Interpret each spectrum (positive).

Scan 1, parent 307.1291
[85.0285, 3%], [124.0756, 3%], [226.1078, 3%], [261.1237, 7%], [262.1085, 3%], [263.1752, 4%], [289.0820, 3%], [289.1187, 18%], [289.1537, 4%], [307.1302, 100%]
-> Composition C15H19N2O5+; not identified further. Estimated probability 1.00. tR 1.1 min.
Assigned peaks: 307.1302 precursor; 289.1187 C15H17N2O4+ loss of H2O; 262.1085 C14H16NO4+ loss of CH3NO; 261.1237 C14H17N2O3+ loss of CH2O2; 226.1078 C11H16NO4+ loss of C4H3NO; 124.0756 C7H10NO+; 85.0285 C4H5O2+

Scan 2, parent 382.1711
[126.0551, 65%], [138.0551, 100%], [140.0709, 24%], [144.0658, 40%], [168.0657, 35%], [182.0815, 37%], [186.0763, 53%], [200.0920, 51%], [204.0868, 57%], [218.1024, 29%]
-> C15H28NO10+; most likely C15H27NO10 as [M+H]+. No structure assigned. Class: Organooxygen compounds. Estimated probability 0.94. tR 1.1 min.
Assigned peaks: 218.1024 C9H16NO5+; 204.0868 C8H14NO5+; 200.0920 C9H14NO4+; 186.0763 C8H12NO4+; 182.0815 C9H12NO3+; 168.0657 C8H10NO3+; 144.0658 C6H10NO3+; 140.0709 C7H10NO2+; 138.0551 C7H8NO2+; 126.0551 C6H8NO2+

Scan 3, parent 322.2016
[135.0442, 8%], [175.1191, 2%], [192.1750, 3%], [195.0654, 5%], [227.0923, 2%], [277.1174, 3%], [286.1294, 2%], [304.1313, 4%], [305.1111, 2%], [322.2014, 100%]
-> Composition C18H28NO4+; not identified further. Estimated probability 0.91. tR 1.1 min.
Assigned peaks: 322.2014 precursor; 195.0654 C10H11O4+; 192.1750 C13H22N+; 135.0442 C8H7O2+

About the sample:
Source given for the study: Ocean Environmental Samples
MS platform: Q Exactive
Sample metadata: method: Q Exactive
Study: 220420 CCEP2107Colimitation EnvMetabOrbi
Tags: Ocean
Repository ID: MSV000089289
